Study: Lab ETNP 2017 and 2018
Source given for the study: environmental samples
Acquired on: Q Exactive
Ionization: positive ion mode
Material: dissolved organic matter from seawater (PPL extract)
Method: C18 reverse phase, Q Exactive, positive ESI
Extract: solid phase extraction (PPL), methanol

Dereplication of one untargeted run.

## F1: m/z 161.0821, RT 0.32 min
79.0293 13 C4H3N2+ (C4H6N2 lost)
92.0495 11 C6H6N+ (C2H3N3 lost)
93.0448 65 C5H5N2+ (C3H4N2 lost)
95.0604 18 C5H7N2+ (C3H2N2 lost)
96.0444 25
107.0603 6 C6H7N2+ (C2H2N2 lost)
108.0557 7 C5H6N3+ (C3H3N lost)
111.0553 10
119.0604 21 C7H7N2+ (CH2N2 lost)
120.0557 98 C6H6N3+ (C2H3N lost)
121.0635 26 C6H7N3+•
134.0713 19 C7H8N3+ (HCN lost)
136.0506 4
161.0823 100 precursor
Interpretation: The ion is C8H9N4+.

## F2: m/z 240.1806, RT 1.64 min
89.0598 59 C4H9O2+
107.0703 7 C4H11O3+
117.0545 5 C5H9O3+
133.0860 34
150.0916 3
151.0967 6 C6H15O4+ (C4H11NO lost)
163.0599 3
177.1118 6 C8H17O4+ (C2H9NO lost)
180.1383 5
194.0807 5
195.1229 100 C8H19O5+ (C2H7N lost)
222.0754 7
222.1119 4
222.1494 8
Interpretation: Ion C10H26NO5+, likely [M+NH4]+ of C10H22O5; structure open. Class: Organooxygen compounds.
Candidates for C10H22O5 [M+NH4]+, with the chance of each: 43% 3,6,9,12-Tetraoxatetradecan-1-ol, CCOCCOCCOCCOCCO; 57% something else

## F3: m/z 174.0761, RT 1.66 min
82.0289 2
86.0602 17 C4H8NO+ (C3H4O3 lost)
88.0759 9 C4H10NO+ (C3H2O3 lost)
96.0444 23 C5H6NO+ (C2H6O3 lost)
98.0602 4 C5H8NO+ (C2H4O3 lost)
100.0394 14 C4H6NO2+ (C3H6O2 lost)
114.0550 24 C5H8NO2+ (C2H4O2 lost)
122.0194 3
128.0707 100 C6H10NO2+ (CH2O2 lost)
132.0656 64 C5H10NO3+ (C2H2O lost)
142.0499 19 C6H8NO3+ (CH4O lost)
151.0173 2
156.0656 27 C7H10NO3+ (H2O lost)
174.0766 13 precursor
Interpretation: Ion C7H12NO4+, likely [M+H]+ of C7H11NO4; structure open. Class: Carboxylic acids and derivatives.

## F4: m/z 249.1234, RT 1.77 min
132.0808 2
144.0809 8 C10H10N+
158.0967 18 C11H12N+ (C2H5NO3 lost)
160.0760 3 C10H10NO+ (C3H7NO2 lost)
161.0957 2
170.0967 3 C12H12N+ (CH5NO3 lost)
172.0996 15 C11H12N2+•
187.1231 61 C12H15N2+ (CH2O3 lost)
202.0865 14 C12H12NO2+ (CH5NO lost)
204.1020 1
205.1343 1
213.1026 10 C13H13N2O+ (2 H2O lost)
231.1132 25 C13H15N2O2+ (H2O lost)
249.1243 100 precursor
Interpretation: Ion C13H17N2O3+, likely [M+H]+ of C13H16N2O3; structure open.

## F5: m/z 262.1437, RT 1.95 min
85.0287 2 C4H5O2+
101.0598 1 C5H9O2+
146.0969 1 C10H12N+
184.1133 1
192.1017 1 C11H14NO2+ (C4H6O lost)
202.1235 1 C13H16NO+ (C2H4O2 lost)
216.1028 1 C13H14NO2+ (C2H6O lost)
216.1386 1 C14H18NO+ (CH2O2 lost)
220.1172 1
226.1598 1
244.0741 1
244.0980 2
244.1339 3 C15H18NO2+ (H2O lost)
262.1445 100 precursor
Interpretation: The ion is C15H20NO3+.
Candidates for C15H19NO3 [M+H]+, with the chance of each: 37% O=C1CC2C(=CCN3C(=O)CC4CCCCC423)CO1; 10% CC1=C2CC34OC3(C)CC3NC34C(C)CC2OC1=O; 4% 6-(2,3-dihydro-1H-inden-5-ylamino)-6-oxohexanoic acid, O=C(O)CCCCC(=O)Nc1ccc2c(c1)CCC2; 3% O=C1CC2=C(CO1)C13CCCCC1CC(=O)N3CC2; 46% something else

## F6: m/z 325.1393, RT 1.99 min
218.1178 6 C13H16NO2+
237.0874 5 C11H13N2O4+ (C4H8O2 lost)
261.0794 5
261.1232 5 C14H17N2O3+ (CH2O2 + H2O lost)
262.1080 6 C14H16NO4+ (CH5NO2 lost)
265.1182 5 C13H17N2O4+ (C2H4O2 lost)
279.1343 11 C14H19N2O4+ (CH2O2 lost)
280.1192 6 C14H18NO5+ (CH3NO lost)
289.1179 23 C15H17N2O4+ (2 H2O lost)
290.1030 5 C15H16NO5+ (H2O + NH3 lost)
307.0919 11
307.1292 39 C15H19N2O5+ (H2O lost)
308.1150 11
325.1403 100 precursor
Interpretation: Ion C15H21N2O6+, likely [M+H]+ of C15H20N2O6; structure open.

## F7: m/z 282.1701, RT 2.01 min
149.0961 14 C10H13O+
151.0755 10 C9H11O2+
178.0863 19 C10H12NO2+
191.1064 8 C12H15O2+ (C3H9NO2 lost)
194.1172 14 C11H16NO2+ (C4H8O2 lost)
218.1179 5 C13H16NO2+ (C2H8O2 lost)
222.1129 5 C12H16NO3+ (C3H8O lost)
224.0918 19 C11H14NO4+ (C4H10 lost)
236.1281 37 C13H18NO3+ (C2H6O lost)
240.1232 9 C12H18NO4+ (C3H6 lost)
246.1327 7
264.0846 7
264.1225 5
282.1704 100 precursor
Interpretation: The ion is C15H24NO4+.

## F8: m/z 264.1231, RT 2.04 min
160.1122 4 C11H14N+
190.0864 1 C11H12NO2+ (C3H6O2 lost)
190.1229 1 C12H16NO+ (C2H2O3 lost)
200.1062 1 C13H14NO+ (CH2O2 + H2O lost)
204.1016 1 C12H14NO2+ (C2H4O2 lost)
218.1177 5 C13H16NO2+ (CH2O2 lost)
220.1340 1 C13H18NO2+ (CO2 lost)
222.1124 2 C12H16NO3+ (C2H2O lost)
228.1027 1 C14H14NO2+ (2 H2O lost)
231.1122 2
246.0767 1
246.1126 12 C14H16NO3+ (H2O lost)
246.1363 3
264.1236 100 precursor
Interpretation: The ion is C14H18NO4+.
